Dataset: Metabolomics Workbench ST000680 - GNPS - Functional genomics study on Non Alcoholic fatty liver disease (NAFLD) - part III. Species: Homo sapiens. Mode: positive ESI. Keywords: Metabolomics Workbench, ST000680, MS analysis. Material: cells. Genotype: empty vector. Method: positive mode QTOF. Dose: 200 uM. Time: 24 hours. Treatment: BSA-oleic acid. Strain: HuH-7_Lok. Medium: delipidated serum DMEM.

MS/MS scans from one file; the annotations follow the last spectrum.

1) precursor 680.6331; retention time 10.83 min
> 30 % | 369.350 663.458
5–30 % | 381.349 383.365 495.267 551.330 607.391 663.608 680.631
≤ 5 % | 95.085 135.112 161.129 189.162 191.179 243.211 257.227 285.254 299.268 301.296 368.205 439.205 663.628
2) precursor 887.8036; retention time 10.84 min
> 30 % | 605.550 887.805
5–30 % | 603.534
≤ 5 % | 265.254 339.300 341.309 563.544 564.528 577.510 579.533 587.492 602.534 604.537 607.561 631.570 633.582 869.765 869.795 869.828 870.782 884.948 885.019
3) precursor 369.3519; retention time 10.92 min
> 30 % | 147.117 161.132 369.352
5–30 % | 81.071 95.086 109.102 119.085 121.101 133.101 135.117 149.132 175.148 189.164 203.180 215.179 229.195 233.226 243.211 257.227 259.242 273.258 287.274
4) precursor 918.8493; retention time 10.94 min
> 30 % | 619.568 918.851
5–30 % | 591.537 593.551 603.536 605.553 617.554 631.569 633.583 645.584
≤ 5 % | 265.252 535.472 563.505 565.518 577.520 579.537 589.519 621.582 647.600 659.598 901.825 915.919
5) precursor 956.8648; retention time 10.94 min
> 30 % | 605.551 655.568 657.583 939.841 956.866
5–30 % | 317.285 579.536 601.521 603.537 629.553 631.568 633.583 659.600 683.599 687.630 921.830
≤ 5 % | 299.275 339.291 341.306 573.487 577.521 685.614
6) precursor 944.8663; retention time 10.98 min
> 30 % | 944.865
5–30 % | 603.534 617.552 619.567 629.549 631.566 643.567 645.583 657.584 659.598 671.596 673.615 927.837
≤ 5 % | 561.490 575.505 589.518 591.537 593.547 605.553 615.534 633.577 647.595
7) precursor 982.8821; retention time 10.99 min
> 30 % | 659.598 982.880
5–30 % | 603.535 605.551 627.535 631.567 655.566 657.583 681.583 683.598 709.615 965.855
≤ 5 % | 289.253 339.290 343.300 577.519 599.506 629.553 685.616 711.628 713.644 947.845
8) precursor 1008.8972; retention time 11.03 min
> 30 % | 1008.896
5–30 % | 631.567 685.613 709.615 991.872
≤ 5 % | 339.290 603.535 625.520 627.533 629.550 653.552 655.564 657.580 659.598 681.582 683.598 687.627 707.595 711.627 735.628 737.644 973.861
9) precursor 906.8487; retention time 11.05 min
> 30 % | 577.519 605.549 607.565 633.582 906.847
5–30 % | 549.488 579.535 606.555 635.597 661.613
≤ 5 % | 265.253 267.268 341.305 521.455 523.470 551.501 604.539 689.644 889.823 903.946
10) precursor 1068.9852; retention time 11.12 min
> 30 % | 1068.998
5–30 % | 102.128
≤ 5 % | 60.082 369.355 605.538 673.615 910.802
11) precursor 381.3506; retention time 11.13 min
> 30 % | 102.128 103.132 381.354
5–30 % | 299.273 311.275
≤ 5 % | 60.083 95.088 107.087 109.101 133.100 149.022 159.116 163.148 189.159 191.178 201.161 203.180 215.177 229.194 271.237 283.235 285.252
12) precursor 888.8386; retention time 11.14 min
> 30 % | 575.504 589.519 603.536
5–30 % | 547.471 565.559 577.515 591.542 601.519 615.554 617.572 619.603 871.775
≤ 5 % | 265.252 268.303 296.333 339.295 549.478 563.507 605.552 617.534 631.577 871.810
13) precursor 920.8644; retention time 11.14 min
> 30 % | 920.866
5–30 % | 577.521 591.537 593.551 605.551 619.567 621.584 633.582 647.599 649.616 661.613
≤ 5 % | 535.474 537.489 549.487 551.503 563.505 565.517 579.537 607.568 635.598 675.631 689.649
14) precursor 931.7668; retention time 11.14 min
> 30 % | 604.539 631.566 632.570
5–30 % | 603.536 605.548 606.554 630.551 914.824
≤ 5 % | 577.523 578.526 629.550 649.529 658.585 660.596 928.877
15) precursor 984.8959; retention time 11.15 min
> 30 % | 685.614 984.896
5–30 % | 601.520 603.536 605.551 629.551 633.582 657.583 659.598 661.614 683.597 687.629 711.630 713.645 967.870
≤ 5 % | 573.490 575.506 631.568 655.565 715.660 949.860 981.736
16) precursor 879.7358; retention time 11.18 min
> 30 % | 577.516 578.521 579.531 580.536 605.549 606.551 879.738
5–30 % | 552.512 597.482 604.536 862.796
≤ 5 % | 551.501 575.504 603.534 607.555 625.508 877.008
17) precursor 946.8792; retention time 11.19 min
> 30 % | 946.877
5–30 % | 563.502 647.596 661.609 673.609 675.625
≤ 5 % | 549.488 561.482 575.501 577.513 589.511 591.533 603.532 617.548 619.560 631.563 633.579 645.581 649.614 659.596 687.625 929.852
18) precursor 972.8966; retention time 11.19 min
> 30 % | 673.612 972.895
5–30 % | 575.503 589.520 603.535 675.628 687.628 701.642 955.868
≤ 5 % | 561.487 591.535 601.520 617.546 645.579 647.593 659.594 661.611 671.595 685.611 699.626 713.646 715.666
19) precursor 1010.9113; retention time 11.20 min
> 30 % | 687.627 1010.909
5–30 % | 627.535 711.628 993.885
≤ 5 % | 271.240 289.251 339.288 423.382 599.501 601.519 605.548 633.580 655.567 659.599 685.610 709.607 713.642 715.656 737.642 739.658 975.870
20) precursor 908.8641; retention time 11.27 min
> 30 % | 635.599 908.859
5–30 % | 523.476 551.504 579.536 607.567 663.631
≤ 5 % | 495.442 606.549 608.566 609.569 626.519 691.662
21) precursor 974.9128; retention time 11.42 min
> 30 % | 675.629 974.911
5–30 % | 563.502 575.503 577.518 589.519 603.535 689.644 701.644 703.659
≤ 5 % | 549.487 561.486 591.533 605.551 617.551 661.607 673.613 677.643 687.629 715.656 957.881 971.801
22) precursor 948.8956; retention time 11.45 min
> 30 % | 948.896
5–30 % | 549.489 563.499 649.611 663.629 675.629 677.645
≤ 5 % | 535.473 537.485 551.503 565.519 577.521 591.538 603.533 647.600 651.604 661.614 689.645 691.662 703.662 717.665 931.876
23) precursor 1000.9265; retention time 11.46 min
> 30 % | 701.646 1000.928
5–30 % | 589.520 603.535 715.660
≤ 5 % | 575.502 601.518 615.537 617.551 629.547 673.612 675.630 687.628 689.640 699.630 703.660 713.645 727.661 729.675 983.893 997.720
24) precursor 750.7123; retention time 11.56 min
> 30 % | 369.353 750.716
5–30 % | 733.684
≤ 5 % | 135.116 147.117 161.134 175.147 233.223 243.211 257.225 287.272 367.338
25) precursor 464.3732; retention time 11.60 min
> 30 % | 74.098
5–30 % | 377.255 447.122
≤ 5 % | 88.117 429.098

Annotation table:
1 (680.6331): CE 19:2, C46H78O2, [M+NH4]+; cholesteryl ester by its class-specific fragments.
Assigned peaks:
- 369.350 C27H45+
- 381.349 C28H45+
- 383.365 C28H47+
- 663.608 C46H79O2+ (loss of NH3)
- 680.631 C46H82NO2+ precursor
2 (887.8036): Ion C57H107O6+, likely [M+H]+ of C57H106O6; structure open.
Assigned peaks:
- 579.533 C37H71O4+
- 603.534 C39H71O4+
- 605.550 C39H73O4+
- 869.795 C57H105O5+ (loss of H2O)
- 887.805 C57H107O6+ precursor
3 (369.3519): Ion formula C27H45+; adduct and structure open.
Assigned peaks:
- 95.086 C7H11+
- 109.102 C8H13+
- 119.085 C9H11+
- 121.101 C9H13+
- 133.101 C10H13+
- 135.117 C10H15+
- 147.117 C11H15+
- 149.132 C11H17+
- 161.132 C12H17+
- 175.148 C13H19+
- 189.164 C14H21+
- 203.180 C15H23+
- 215.179 C16H23+
- 229.195 C17H25+
- 233.226 C17H29+
- 243.211 C18H27+
- 257.227 C19H29+
- 259.242 C19H31+
- 273.258 C20H33+ (loss of C7H12)
- 287.274 C21H35+ (loss of C6H10)
- 369.352 C27H45+ precursor
4 (918.8493): Level 3: TG 55:2 | C58H108O6 | [M+NH4]+.
Assigned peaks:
- 563.505 C36H67O4+
- 577.520 C37H69O4+
- 589.519 C38H69O4+
- 591.537 C38H71O4+
- 593.551 C38H73O4+
- 603.536 C39H71O4+
- 605.553 C39H73O4+
- 617.554 C40H73O4+
- 619.568 C40H75O4+
- 631.569 C41H75O4+
- 633.583 C41H77O4+
- 645.584 C42H77O4+
- 647.600 C42H79O4+
- 901.825 C58H109O6+ (loss of NH3)
- 918.851 C58H112NO6+ precursor
5 (956.8648): triacylglycerol; TG 58:4; C61H110O6; [M+NH4]+. Sum composition; the individual chains are not resolved.
Assigned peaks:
- 299.275 C22H35+
- 317.285 C22H37O+
- 341.306 C21H41O3+
- 573.487 C37H65O4+
- 577.521 C37H69O4+
- 579.536 C37H71O4+
- 601.521 C39H69O4+
- 603.537 C39H71O4+
- 605.551 C39H73O4+
- 629.553 C41H73O4+
- 631.568 C41H75O4+
- 633.583 C41H77O4+
- 655.568 C43H75O4+
- 657.583 C43H77O4+
- 659.600 C43H79O4+
- 683.599 C45H79O4+
- 685.614 C45H81O4+
- 687.630 C45H83O4+
- 921.830 C61H109O5+ (loss of H2O + NH3)
- 939.841 C61H111O6+ (loss of NH3)
- 956.866 C61H114NO6+ precursor
6 (944.8663): triacylglycerol; TG 57:3; C60H110O6; [M+NH4]+.
Assigned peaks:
- 561.490 C36H65O4+
- 575.505 C37H67O4+
- 589.518 C38H69O4+
- 591.537 C38H71O4+
- 593.547 C38H73O4+
- 603.534 C39H71O4+
- 605.553 C39H73O4+
- 615.534 C40H71O4+
- 617.552 C40H73O4+
- 619.567 C40H75O4+
- 629.549 C41H73O4+
- 631.566 C41H75O4+
- 643.567 C42H75O4+
- 645.583 C42H77O4+
- 647.595 C42H79O4+
- 657.584 C43H77O4+
- 659.598 C43H79O4+
- 671.596 C44H79O4+
- 673.615 C44H81O4+
- 927.837 C60H111O6+ (loss of NH3)
- 944.865 C60H114NO6+ precursor
7 (982.8821): Lipid: TG 60:5 (C63H112O6, [M+NH4]+).
Assigned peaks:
- 289.253 C20H33O+
- 339.290 C21H39O3+
- 343.300 C24H39O+
- 577.519 C37H69O4+
- 599.506 C39H67O4+
- 603.535 C39H71O4+
- 605.551 C39H73O4+
- 627.535 C41H71O4+
- 629.553 C41H73O4+
- 631.567 C41H75O4+
- 655.566 C43H75O4+
- 657.583 C43H77O4+
- 659.598 C43H79O4+
- 681.583 C45H77O4+
- 683.598 C45H79O4+
- 685.616 C45H81O4+
- 709.615 C47H81O4+
- 711.628 C47H83O4+
- 713.644 C47H85O4+
- 947.845 C63H111O5+ (loss of H2O + NH3)
- 965.855 C63H113O6+ (loss of NH3)
- 982.880 C63H116NO6+ precursor
8 (1008.8972): [M+NH4]+ of TG 62:6, C65H114O6 (rule-based lipid annotation).
Assigned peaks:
- 339.290 C21H39O3+
- 603.535 C39H71O4+
- 625.520 C41H69O4+
- 627.533 C41H71O4+
- 629.550 C41H73O4+
- 631.567 C41H75O4+
- 653.552 C43H73O4+
- 655.564 C43H75O4+
- 657.580 C43H77O4+
- 659.598 C43H79O4+
- 681.582 C45H77O4+
- 683.598 C45H79O4+
- 685.613 C45H81O4+
- 687.627 C45H83O4+
- 707.595 C47H79O4+
- 709.615 C47H81O4+
- 711.627 C47H83O4+
- 735.628 C49H83O4+
- 737.644 C49H85O4+
- 973.861 C65H113O5+ (loss of H2O + NH3)
- 991.872 C65H115O6+ (loss of NH3)
- 1008.896 C65H118NO6+ precursor
9 (906.8487): Level 3: TG 54:1 | C57H108O6 | [M+NH4]+.
Assigned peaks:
- 521.455 C33H61O4+
- 549.488 C35H65O4+
- 551.501 C35H67O4+
- 577.519 C37H69O4+
- 579.535 C37H71O4+
- 605.549 C39H73O4+
- 607.565 C39H75O4+
- 633.582 C41H77O4+
- 635.597 C41H79O4+
- 661.613 C43H81O4+
- 906.847 C57H112NO6+ precursor
10 (1068.9852): Not annotated.
11 (381.3506): Not annotated.
12 (888.8386): Ion C57H110NO5+, likely [M+NH4]+ of C57H106O5; structure open.
Assigned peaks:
- 547.471 C35H63O4+
- 575.504 C37H67O4+
- 577.515 C37H69O4+
- 589.519 C38H69O4+
- 603.536 C39H71O4+
- 619.603 C41H79O3+
13 (920.8644): Level 3: TG 55:1 | C58H110O6 | [M+NH4]+.
Assigned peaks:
- 535.474 C34H63O4+
- 537.489 C34H65O4+
- 549.487 C35H65O4+
- 551.503 C35H67O4+
- 563.505 C36H67O4+
- 565.517 C36H69O4+
- 577.521 C37H69O4+
- 579.537 C37H71O4+
- 591.537 C38H71O4+
- 593.551 C38H73O4+
- 605.551 C39H73O4+
- 607.568 C39H75O4+
- 619.567 C40H75O4+
- 621.584 C40H77O4+
- 633.582 C41H77O4+
- 635.598 C41H79O4+
- 647.599 C42H79O4+
- 649.616 C42H81O4+
- 661.613 C43H81O4+
- 675.631 C44H83O4+
- 920.866 C58H114NO6+ precursor
14 (931.7668): No confident match or formula.
15 (984.8959): triacylglycerol; TG 60:4; C63H114O6; [M+NH4]+.
Assigned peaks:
- 573.490 C37H65O4+
- 575.506 C37H67O4+
- 601.520 C39H69O4+
- 603.536 C39H71O4+
- 605.551 C39H73O4+
- 629.551 C41H73O4+
- 631.568 C41H75O4+
- 633.582 C41H77O4+
- 655.565 C43H75O4+
- 657.583 C43H77O4+
- 659.598 C43H79O4+
- 661.614 C43H81O4+
- 683.597 C45H79O4+
- 685.614 C45H81O4+
- 687.629 C45H83O4+
- 711.630 C47H83O4+
- 713.645 C47H85O4+
- 715.660 C47H87O4+
- 949.860 C63H113O5+ (loss of H2O + NH3)
- 967.870 C63H115O6+ (loss of NH3)
- 984.896 C63H118NO6+ precursor
16 (879.7358): Not annotated.
17 (946.8792): Lipid: TG 57:2 (C60H112O6, [M+NH4]+).
Assigned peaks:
- 549.488 C35H65O4+
- 563.502 C36H67O4+
- 575.501 C37H67O4+
- 591.533 C38H71O4+
- 603.532 C39H71O4+
- 617.548 C40H73O4+
- 631.563 C41H75O4+
- 633.579 C41H77O4+
- 645.581 C42H77O4+
- 647.596 C42H79O4+
- 649.614 C42H81O4+
- 659.596 C43H79O4+
- 661.609 C43H81O4+
- 673.609 C44H81O4+
- 675.625 C44H83O4+
- 687.625 C45H83O4+
- 929.852 C60H113O6+ (loss of NH3)
- 946.877 C60H116NO6+ precursor
18 (972.8966): Level 3: TG 59:3 | C62H114O6 | [M+NH4]+.
Assigned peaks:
- 561.487 C36H65O4+
- 575.503 C37H67O4+
- 589.520 C38H69O4+
- 591.535 C38H71O4+
- 603.535 C39H71O4+
- 645.579 C42H77O4+
- 659.594 C43H79O4+
- 661.611 C43H81O4+
- 671.595 C44H79O4+
- 673.612 C44H81O4+
- 675.628 C44H83O4+
- 685.611 C45H81O4+
- 687.628 C45H83O4+
- 699.626 C46H83O4+
- 701.642 C46H85O4+
- 955.868 C62H115O6+ (loss of NH3)
- 972.895 C62H118NO6+ precursor
19 (1010.9113): Lipid: TG 62:5 (C65H116O6, [M+NH4]+).
Assigned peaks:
- 271.240 C20H31+
- 289.251 C20H33O+
- 339.288 C21H39O3+
- 423.382 C27H51O3+
- 599.501 C39H67O4+
- 601.519 C39H69O4+
- 605.548 C39H73O4+
- 627.535 C41H71O4+
- 633.580 C41H77O4+
- 655.567 C43H75O4+
- 659.599 C43H79O4+
- 685.610 C45H81O4+
- 687.627 C45H83O4+
- 711.628 C47H83O4+
- 713.642 C47H85O4+
- 715.656 C47H87O4+
- 737.642 C49H85O4+
- 739.658 C49H87O4+
- 975.870 C65H115O5+ (loss of H2O + NH3)
- 993.885 C65H117O6+ (loss of NH3)
- 1010.909 C65H120NO6+ precursor
20 (908.8641): [M+NH4]+ of TG 54:0, C57H110O6 (rule-based lipid annotation).
Assigned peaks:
- 495.442 C31H59O4+
- 551.504 C35H67O4+
- 579.536 C37H71O4+
- 607.567 C39H75O4+
- 635.599 C41H79O4+
- 663.631 C43H83O4+
- 691.662 C45H87O4+
- 908.859 C57H114NO6+ precursor
21 (974.9128): Level 3: TG 59:2 | C62H116O6 | [M+NH4]+.
Assigned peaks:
- 563.502 C36H67O4+
- 575.503 C37H67O4+
- 577.518 C37H69O4+
- 589.519 C38H69O4+
- 591.533 C38H71O4+
- 603.535 C39H71O4+
- 673.613 C44H81O4+
- 675.629 C44H83O4+
- 687.629 C45H83O4+
- 689.644 C45H85O4+
- 701.644 C46H85O4+
- 703.659 C46H87O4+
- 715.656 C47H87O4+
- 957.881 C62H117O6+ (loss of NH3)
- 974.911 C62H120NO6+ precursor
22 (948.8956): Lipid: TG 57:1 (C60H114O6, [M+NH4]+).
Assigned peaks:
- 535.473 C34H63O4+
- 549.489 C35H65O4+
- 551.503 C35H67O4+
- 565.519 C36H69O4+
- 577.521 C37H69O4+
- 591.538 C38H71O4+
- 647.600 C42H79O4+
- 649.611 C42H81O4+
- 661.614 C43H81O4+
- 663.629 C43H83O4+
- 675.629 C44H83O4+
- 677.645 C44H85O4+
- 689.645 C45H85O4+
- 691.662 C45H87O4+
- 703.662 C46H87O4+
- 948.896 C60H118NO6+ precursor
23 (1000.9265): triacylglycerol; TG 61:3; C64H118O6; [M+NH4]+. Only the total of carbons and double bonds is known.
Assigned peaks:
- 575.502 C37H67O4+
- 589.520 C38H69O4+
- 601.518 C39H69O4+
- 603.535 C39H71O4+
- 615.537 C40H71O4+
- 617.551 C40H73O4+
- 629.547 C41H73O4+
- 675.630 C44H83O4+
- 687.628 C45H83O4+
- 689.640 C45H85O4+
- 701.646 C46H85O4+
- 703.660 C46H87O4+
- 715.660 C47H87O4+
- 727.661 C48H87O4+
- 729.675 C48H89O4+
- 983.893 C64H119O6+ (loss of NH3)
- 1000.928 C64H122NO6+ precursor
24 (750.7123): Lipid: CE 24:2 (C51H88O2, [M+NH4]+).
Assigned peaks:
- 369.353 C27H45+
- 733.684 C51H89O2+ (loss of NH3)
- 750.716 C51H92NO2+ precursor
25 (464.3732): No annotation.
